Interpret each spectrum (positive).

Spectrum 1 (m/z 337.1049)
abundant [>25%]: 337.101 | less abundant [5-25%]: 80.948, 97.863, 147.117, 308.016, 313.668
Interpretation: Unknown. RT 4.2 min.

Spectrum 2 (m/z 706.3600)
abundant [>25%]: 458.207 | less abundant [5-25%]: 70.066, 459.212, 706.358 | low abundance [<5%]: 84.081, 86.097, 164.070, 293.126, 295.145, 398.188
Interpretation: No annotation. RT 4.3 min.

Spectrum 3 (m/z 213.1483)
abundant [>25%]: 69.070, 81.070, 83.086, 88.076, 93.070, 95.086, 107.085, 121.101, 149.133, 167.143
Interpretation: The ion is C12H21O3+. Confidence 1.00. RT 4.4 min.
Assigned peaks: m/z 167.143 C11H19O+ (loss of CH2O2); m/z 149.133 C11H17+ (loss of CH2O2 + H2O); m/z 121.101 C9H13+ (loss of C3H8O3); m/z 107.085 C8H11+ (loss of C4H10O3); m/z 95.086 C7H11+ (loss of C5H10O3); m/z 93.070 C7H9+ (loss of C5H12O3); m/z 83.086 C6H11+ (loss of C6H10O3); m/z 81.070 C6H9+ (loss of C6H12O3); m/z 69.070 C5H9+ (loss of C7H12O3)

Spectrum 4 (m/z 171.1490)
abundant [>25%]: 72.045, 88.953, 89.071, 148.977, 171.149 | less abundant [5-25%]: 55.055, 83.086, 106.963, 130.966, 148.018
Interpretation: The ion is C9H19N2O+. Confidence 0.96. RT 4.4 min.
Candidates for C9H18N2O [M+H]+, with the chance of each: 3-Cyclohexyl-1,1-dimethylurea, CN(C)C(=O)NC1CCCCC1, p=0.37; not listed, p=0.63
Assigned peaks: m/z 171.149 C9H19N2O+ (precursor); m/z 89.071 C3H9N2O+ (loss of C6H10); m/z 83.086 C6H11+ (loss of C3H8N2O); m/z 72.045 C3H6NO+ (loss of C6H13N); m/z 55.055 C4H7+ (loss of C5H12N2O)

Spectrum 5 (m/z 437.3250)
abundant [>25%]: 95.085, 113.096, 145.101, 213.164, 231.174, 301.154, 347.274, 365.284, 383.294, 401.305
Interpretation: Likely formula C26H44O5 ([M+H]+, ion C26H45O5+). Likely class: Steroids and steroid derivatives. Confidence 0.78. RT 4.5 min.
Assigned peaks: m/z 401.305 C26H41O3+ (loss of 2 H2O); m/z 383.294 C26H39O2+ (loss of 3 H2O); m/z 365.284 C26H37O+ (loss of H8O4); m/z 347.274 C26H35+ (loss of H10O5); m/z 231.174 C16H23O+; m/z 213.164 C16H21+; m/z 145.101 C11H13+; m/z 113.096 C7H13O+; m/z 95.085 C7H11+

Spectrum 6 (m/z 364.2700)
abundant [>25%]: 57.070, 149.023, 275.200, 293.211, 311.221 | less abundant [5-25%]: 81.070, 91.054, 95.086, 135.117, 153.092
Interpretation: Likely formula C18H34O6 ([M+NH4]+, ion C18H38NO6+). Likely class: Fatty Acyls. Confidence 0.92. RT 4.3 min.
Candidates for C18H34O6 [M+NH4]+, with the chance of each: Phloionic acid, O=C(O)CCCCCCCC(O)C(O)CCCCCCCC(=O)O, p=0.23; CCCCCC(O)C(O)C1OC1C(O)CCCCCCCC(=O)O, p=0.05; not listed, p=0.72
Assigned peaks: m/z 311.221 C18H31O4+ (loss of 2 H2O + NH3); m/z 293.211 C18H29O3+ (loss of H9NO3); m/z 275.200 C18H27O2+ (loss of H11NO4); m/z 153.092 C9H13O2+; m/z 135.117 C10H15+; m/z 95.086 C7H11+; m/z 91.054 C7H7+; m/z 81.070 C6H9+; m/z 57.070 C4H9+

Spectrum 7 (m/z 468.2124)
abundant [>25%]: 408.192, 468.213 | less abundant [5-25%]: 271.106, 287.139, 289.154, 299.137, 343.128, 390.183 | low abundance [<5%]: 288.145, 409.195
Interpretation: Likely formula C25H29N3O6 ([M+H]+, ion C25H30N3O6+). Confidence 0.95. RT 4.5 min.
Candidates for C25H29N3O6 [M+H]+, with the chance of each: CCC1=C(C)C(=Cc2[nH]c(C=C3NC(=O)C(C)=C3CCC(=O)O)c(CCC(=O)O)c2C)NC1=O (in silico), p=0.10; CCC1=C(C)C(=O)NC1=Cc1[nH]c(C=C2NC(=O)C(C)=C2CCC(=O)O)c(CCC(=O)O)c1C (in silico), p=0.03; not listed, p=0.87
Assigned peaks: m/z 468.213 C25H30N3O6+ (precursor); m/z 408.192 C23H26N3O4+ (loss of C2H4O2); m/z 343.128 C18H19N2O5+ (loss of C7H11NO); m/z 299.137 C14H21NO6+•; m/z 289.154 C16H21N2O3+ (loss of C9H9NO3); m/z 287.139 C16H19N2O3+ (loss of C9H11NO3); m/z 271.106 C12H17NO6+•

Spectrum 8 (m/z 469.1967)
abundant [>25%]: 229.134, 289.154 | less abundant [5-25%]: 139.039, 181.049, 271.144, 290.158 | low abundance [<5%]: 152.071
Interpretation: No annotation. RT 4.3 min.

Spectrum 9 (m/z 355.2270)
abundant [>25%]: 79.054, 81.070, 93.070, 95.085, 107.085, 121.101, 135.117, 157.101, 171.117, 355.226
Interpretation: Ion formula probably C23H31O3+. Confidence 0.84. RT 4.6 min.
Assigned peaks: m/z 355.226 C23H31O3+ (precursor); m/z 171.117 C13H15+ (loss of C10H16O3); m/z 157.101 C12H13+ (loss of C11H18O3); m/z 135.117 C10H15+; m/z 121.101 C9H13+; m/z 107.085 C8H11+; m/z 95.085 C7H11+; m/z 93.070 C7H9+; m/z 81.070 C6H9+; m/z 79.054 C6H7+

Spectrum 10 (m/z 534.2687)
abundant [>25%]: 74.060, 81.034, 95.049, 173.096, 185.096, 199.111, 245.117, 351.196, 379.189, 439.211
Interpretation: The ion is C28H40NO9+. Confidence 0.93. RT 4.6 min.
Assigned peaks: m/z 439.211 C26H31O6+ (loss of C2H9NO3); m/z 351.196 C23H27O3+ (loss of C5H13NO6); m/z 245.117 C15H17O3+; m/z 199.111 C14H15O+; m/z 185.096 C13H13O+; m/z 173.096 C12H13O+; m/z 95.049 C6H7O+; m/z 81.034 C5H5O+

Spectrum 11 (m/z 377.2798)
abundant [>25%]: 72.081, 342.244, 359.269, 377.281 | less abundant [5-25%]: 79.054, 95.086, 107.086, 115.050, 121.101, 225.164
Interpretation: Likely formula C22H36N2O3 ([M+H]+, ion C22H37N2O3+). Confidence 0.92. RT 4.3 min.
Assigned peaks: m/z 377.281 C22H37N2O3+ (precursor); m/z 359.269 C22H35N2O2+ (loss of H2O); m/z 121.101 C9H13+; m/z 115.050 C4H7N2O2+; m/z 107.086 C8H11+; m/z 95.086 C7H11+; m/z 79.054 C6H7+; m/z 72.081 C4H10N+

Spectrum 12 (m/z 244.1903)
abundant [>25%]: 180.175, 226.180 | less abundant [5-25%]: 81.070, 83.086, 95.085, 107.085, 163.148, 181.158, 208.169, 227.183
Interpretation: Likely formula C13H25NO3 ([M+H]+, ion C13H26NO3+). Likely class: Fatty Acyls. Confidence 0.99. RT 4.4 min.
Candidates for C13H25NO3 [M+H]+, with the chance of each: 13-amino-13-oxotridecanoic acid, NC(=O)CCCCCCCCCCCC(=O)O (in silico), p=0.21; not listed, p=0.79
Assigned peaks: m/z 226.180 C13H24NO2+ (loss of H2O); m/z 208.169 C13H22NO+ (loss of 2 H2O); m/z 181.158 C12H21O+ (loss of CH5NO2); m/z 180.175 C12H22N+ (loss of CH2O2 + H2O); m/z 163.148 C12H19+ (loss of CH7NO3); m/z 107.085 C8H11+ (loss of C5H15NO3); m/z 95.085 C7H11+ (loss of C6H15NO3); m/z 83.086 C6H11+ (loss of C7H15NO3); m/z 81.070 C6H9+ (loss of C7H17NO3)

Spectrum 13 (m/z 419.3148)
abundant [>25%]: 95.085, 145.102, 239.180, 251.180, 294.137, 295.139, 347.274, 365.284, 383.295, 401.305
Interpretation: The ion is C26H43O4+. Confidence 0.98. RT 4.5 min.
Assigned peaks: m/z 401.305 C26H41O3+ (loss of H2O); m/z 383.295 C26H39O2+ (loss of 2 H2O); m/z 365.284 C26H37O+ (loss of 3 H2O); m/z 347.274 C26H35+ (loss of H8O4); m/z 145.102 C11H13+; m/z 95.085 C7H11+

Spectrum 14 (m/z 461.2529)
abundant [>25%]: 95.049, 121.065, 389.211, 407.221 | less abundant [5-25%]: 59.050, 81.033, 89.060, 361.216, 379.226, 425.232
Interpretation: The ion is C26H37O7+. Confidence 0.99. RT 4.5 min.
Assigned peaks: m/z 425.232 C26H33O5+ (loss of 2 H2O); m/z 407.221 C26H31O4+ (loss of 3 H2O); m/z 389.211 C26H29O3+ (loss of H8O4); m/z 379.226 C25H31O3+ (loss of CH6O4); m/z 361.216 C25H29O2+ (loss of CH8O5); m/z 121.065 C8H9O+; m/z 95.049 C6H7O+; m/z 81.033 C5H5O+; m/z 59.050 C3H7O+

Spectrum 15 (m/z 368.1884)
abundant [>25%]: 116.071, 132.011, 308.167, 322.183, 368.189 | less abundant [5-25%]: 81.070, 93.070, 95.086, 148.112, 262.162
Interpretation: Likely formula C19H29NO4S ([M+H]+, ion C19H30NO4S+). Confidence 0.88. RT 4.6 min.
Assigned peaks: m/z 368.189 C19H30NO4S+ (precursor); m/z 322.183 C18H28NO2S+ (loss of CH2O2); m/z 308.167 C17H26NO2S+ (loss of C2H4O2); m/z 262.162 C16H24NS+ (loss of C3H6O4); m/z 148.112 C10H14N+; m/z 132.011 C4H6NO2S+; m/z 116.071 C5H10NO2+; m/z 95.086 C7H11+; m/z 93.070 C7H9+; m/z 81.070 C6H9+

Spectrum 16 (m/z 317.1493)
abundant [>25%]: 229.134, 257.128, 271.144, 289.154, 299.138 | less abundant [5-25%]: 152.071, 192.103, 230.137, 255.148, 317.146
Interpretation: Likely formula C17H20N2O4 ([M+H]+, ion C17H21N2O4+). Likely class: Tetrapyrroles and derivatives. Confidence 0.85. RT 4.3 min.
Candidates for C17H20N2O4 [M+H]+, with the chance of each: CCC1=C(C)C(=O)NC1=Cc1[nH]c(C=O)c(CCC(=O)O)c1C (in silico), p=0.11; CCC1=C(C)C(=Cc2[nH]c(C=O)c(CCC(=O)O)c2C)NC1=O (in silico), p=0.05; not listed, p=0.84
Assigned peaks: m/z 317.146 C17H21N2O4+ (precursor); m/z 299.138 C17H19N2O3+ (loss of H2O); m/z 289.154 C16H21N2O3+ (loss of CO); m/z 271.144 C16H19N2O2+ (loss of CH2O2); m/z 257.128 C15H17N2O2+ (loss of C2H4O2); m/z 255.148 C16H19N2O+ (loss of CH2O3); m/z 229.134 C14H17N2O+ (loss of C3H4O3); m/z 192.103 C11H14NO2+ (loss of C6H7NO2); m/z 152.071 C8H10NO2+ (loss of C9H11NO2)

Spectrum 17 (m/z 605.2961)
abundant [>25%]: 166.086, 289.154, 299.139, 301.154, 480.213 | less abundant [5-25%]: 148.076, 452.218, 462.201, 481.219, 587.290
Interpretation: Likely formula C33H40N4O7 ([M+H]+, ion C33H41N4O7+). Likely class: Tetrapyrroles and derivatives. Confidence 0.97. RT 4.4 min.
Assigned peaks: m/z 480.213 C26H30N3O6+ (loss of C7H11NO); m/z 462.201 C26H28N3O5+ (loss of C7H13NO2); m/z 452.218 C25H30N3O5+ (loss of C8H11NO2); m/z 301.154 C17H21N2O3+; m/z 299.139 C17H19N2O3+; m/z 289.154 C16H21N2O3+; m/z 166.086 C9H12NO2+; m/z 148.076 C9H10NO+

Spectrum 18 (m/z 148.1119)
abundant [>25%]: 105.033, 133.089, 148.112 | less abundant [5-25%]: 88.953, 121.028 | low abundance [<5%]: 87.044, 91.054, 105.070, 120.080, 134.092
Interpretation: The ion is C10H14N+. Confidence 0.99. RT 4.2 min.

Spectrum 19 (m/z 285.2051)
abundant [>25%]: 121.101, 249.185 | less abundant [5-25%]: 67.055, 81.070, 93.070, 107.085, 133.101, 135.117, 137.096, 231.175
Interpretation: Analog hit: FA 18:2;O3 | [M+H-H2O]+ | delta -26.0157 | -C2H2. That gives C16H29O4+. Treat the relationship as a lead only. RT 4.5 min.
Assigned peaks: m/z 249.185 C16H25O2+ (loss of 2 H2O); m/z 231.175 C16H23O+ (loss of 3 H2O); m/z 137.096 C9H13O+ (loss of C7H16O3); m/z 135.117 C10H15+ (loss of C6H14O4); m/z 133.101 C10H13+ (loss of C6H16O4); m/z 121.101 C9H13+ (loss of C7H16O4); m/z 107.085 C8H11+ (loss of C8H18O4); m/z 93.070 C7H9+ (loss of C9H20O4); m/z 81.070 C6H9+; m/z 67.055 C5H7+

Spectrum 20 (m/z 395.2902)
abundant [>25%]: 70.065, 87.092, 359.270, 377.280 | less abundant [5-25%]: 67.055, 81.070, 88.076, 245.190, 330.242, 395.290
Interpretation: Likely formula C22H38N2O4 ([M+H]+, ion C22H39N2O4+). Confidence 0.84. RT 4.5 min.
Assigned peaks: m/z 395.290 C22H39N2O4+ (precursor); m/z 377.280 C22H37N2O3+ (loss of H2O); m/z 359.270 C22H35N2O2+ (loss of 2 H2O); m/z 330.242 C21H32NO2+ (loss of CH7NO2); m/z 245.190 C17H25O+ (loss of C5H14N2O3); m/z 88.076 C4H10NO+; m/z 87.092 C4H11N2+; m/z 81.070 C6H9+; m/z 70.065 C4H8N+; m/z 67.055 C5H7+

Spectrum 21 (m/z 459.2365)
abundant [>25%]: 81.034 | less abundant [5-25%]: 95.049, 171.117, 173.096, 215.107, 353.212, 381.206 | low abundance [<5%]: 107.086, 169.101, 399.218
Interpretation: The ion is C26H35O7+. Confidence 0.99. RT 4.6 min.
Assigned peaks: m/z 381.206 C24H29O4+ (loss of C2H6O3); m/z 353.212 C23H29O3+ (loss of C3H6O4); m/z 215.107 C14H15O2+; m/z 173.096 C12H13O+; m/z 171.117 C13H15+; m/z 169.101 C13H13+; m/z 107.086 C8H11+; m/z 95.049 C6H7O+; m/z 81.034 C5H5O+

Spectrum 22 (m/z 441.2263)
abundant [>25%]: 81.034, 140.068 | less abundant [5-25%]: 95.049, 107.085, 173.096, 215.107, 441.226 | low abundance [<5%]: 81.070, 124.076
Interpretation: The ion is C26H33O6+. Confidence 0.91. RT 4.6 min.
Assigned peaks: m/z 441.226 C26H33O6+ (precursor); m/z 215.107 C14H15O2+; m/z 173.096 C12H13O+; m/z 107.085 C8H11+; m/z 95.049 C6H7O+; m/z 81.034 C5H5O+

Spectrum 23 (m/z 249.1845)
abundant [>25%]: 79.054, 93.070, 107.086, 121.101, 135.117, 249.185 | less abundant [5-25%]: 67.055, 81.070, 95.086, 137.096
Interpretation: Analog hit: FA 18:3;O | [M+H-H2O]+ | delta -28.0313 | -C2H4. Ion formula C16H25O2+. The formula is firmer than the structure. May be an in-source fragment of scan 19. RT 4.5 min.
Assigned peaks: m/z 249.185 C16H25O2+ (precursor); m/z 137.096 C9H13O+ (loss of C7H12O); m/z 135.117 C10H15+ (loss of C6H10O2); m/z 121.101 C9H13+ (loss of C7H12O2); m/z 107.086 C8H11+ (loss of C8H14O2); m/z 95.086 C7H11+ (loss of C9H14O2); m/z 93.070 C7H9+ (loss of C9H16O2); m/z 81.070 C6H9+ (loss of C10H16O2); m/z 79.054 C6H7+ (loss of C10H18O2); m/z 67.055 C5H7+ (loss of C11H18O2)

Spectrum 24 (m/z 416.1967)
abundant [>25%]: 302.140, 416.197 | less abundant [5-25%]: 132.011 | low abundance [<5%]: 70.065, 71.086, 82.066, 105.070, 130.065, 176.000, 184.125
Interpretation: The ion is C25H26N3O3+. This ion alone may not settle the call. Confidence 0.92. RT 4.4 min.
Assigned peaks: m/z 416.197 C25H26N3O3+ (precursor); m/z 302.140 C20H18N2O+•; m/z 130.065 C9H8N+; m/z 105.070 C8H9+; m/z 82.066 C5H8N+; m/z 71.086 C5H11+; m/z 70.065 C4H8N+

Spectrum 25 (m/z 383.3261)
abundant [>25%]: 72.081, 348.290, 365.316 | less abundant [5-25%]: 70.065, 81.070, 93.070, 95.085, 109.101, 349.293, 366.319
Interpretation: Likely formula C22H42N2O3 ([M+H]+, ion C22H43N2O3+). Confidence 0.98. RT 4.6 min.
Assigned peaks: m/z 365.316 C22H41N2O2+ (loss of H2O); m/z 348.290 C22H38NO2+ (loss of H2O + NH3); m/z 109.101 C8H13+; m/z 95.085 C7H11+; m/z 93.070 C7H9+; m/z 81.070 C6H9+; m/z 72.081 C4H10N+; m/z 70.065 C4H8N+

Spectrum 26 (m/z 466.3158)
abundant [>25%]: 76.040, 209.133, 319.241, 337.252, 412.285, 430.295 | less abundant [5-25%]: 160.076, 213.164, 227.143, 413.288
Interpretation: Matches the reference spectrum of glycocholic acid. Formula C26H43NO6, ion [M+H]+, structure CC(CCC(=O)NCC(=O)O)C1CCC2C3C(O)CC4CC(O)CCC4(C)C3CC(O)C12C. (Lipids and lipid-like molecules / Steroids and steroid derivatives). RT 4.5 min.
Assigned peaks: m/z 430.295 C26H40NO4+ (loss of 2 H2O); m/z 412.285 C26H38NO3+ (loss of 3 H2O); m/z 337.252 C24H33O+ (loss of C2H11NO5); m/z 319.241 C24H31+ (loss of C2H13NO6); m/z 227.143 C16H19O+; m/z 213.164 C16H21+; m/z 209.133 C16H17+; m/z 76.040 C2H6NO2+

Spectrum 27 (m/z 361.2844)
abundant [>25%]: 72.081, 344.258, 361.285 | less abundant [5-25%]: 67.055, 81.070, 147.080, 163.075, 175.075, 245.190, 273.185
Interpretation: The ion is C22H37N2O2+. Confidence 0.99. RT 4.6 min.
Assigned peaks: m/z 361.285 C22H37N2O2+ (precursor); m/z 344.258 C22H34NO2+ (loss of NH3); m/z 273.185 C18H25O2+ (loss of C4H12N2); m/z 245.190 C17H25O+ (loss of C5H12N2O); m/z 175.075 C11H11O2+ (loss of C11H26N2); m/z 163.075 C10H11O2+ (loss of C12H26N2); m/z 147.080 C10H11O+; m/z 81.070 C6H9+; m/z 72.081 C4H10N+; m/z 67.055 C5H7+

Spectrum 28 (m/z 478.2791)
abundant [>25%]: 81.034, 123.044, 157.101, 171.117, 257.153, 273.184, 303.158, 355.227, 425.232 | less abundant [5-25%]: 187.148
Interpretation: Likely formula C26H36O7 ([M+NH4]+, ion C26H40NO7+). Confidence 0.93. RT 4.6 min.
Assigned peaks: m/z 425.232 C26H33O5+ (loss of 2 H2O + NH3); m/z 355.227 C23H31O3+ (loss of C3H9NO4); m/z 273.184 C18H25O2+; m/z 257.153 C17H21O2+; m/z 187.148 C14H19+; m/z 171.117 C13H15+; m/z 157.101 C12H13+; m/z 123.044 C7H7O2+; m/z 81.034 C5H5O+

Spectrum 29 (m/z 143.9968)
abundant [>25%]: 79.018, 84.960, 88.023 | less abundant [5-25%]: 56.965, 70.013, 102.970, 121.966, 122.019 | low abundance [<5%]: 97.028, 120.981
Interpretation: Unknown. RT 4.3 min.

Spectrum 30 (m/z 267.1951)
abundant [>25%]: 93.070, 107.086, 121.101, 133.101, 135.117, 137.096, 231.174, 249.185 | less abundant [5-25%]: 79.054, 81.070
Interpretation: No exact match. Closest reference: FA 18:2;O3 ([M+H-2H2O]+ 293.2111), shifted by -26.0157 (-C2H2). That gives C16H27O3+. The scaffold is a hypothesis. RT 4.5 min.
Assigned peaks: m/z 249.185 C16H25O2+ (loss of H2O); m/z 231.174 C16H23O+ (loss of 2 H2O); m/z 137.096 C9H13O+ (loss of C7H14O2); m/z 135.117 C10H15+ (loss of C6H12O3); m/z 133.101 C10H13+ (loss of C6H14O3); m/z 121.101 C9H13+ (loss of C7H14O3); m/z 107.086 C8H11+ (loss of C8H16O3); m/z 93.070 C7H9+ (loss of C9H18O3); m/z 81.070 C6H9+ (loss of C10H18O3); m/z 79.054 C6H7+ (loss of C10H20O3)

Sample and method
Species: Homo sapiens
Instrument: Q Exactive
Preparation in this study: Fecal samples (200 mg in 1 ml) extracted and analysed by C18 reversed-phase UHPLC on a Thermo Q Exactive in positive mode.
Sample: material: stool; treatment: stored in buffer; method: C18 RP UHPLC positive, Q Exactive
Dataset: Neurogerm Core buffer-stored samples.
Keywords: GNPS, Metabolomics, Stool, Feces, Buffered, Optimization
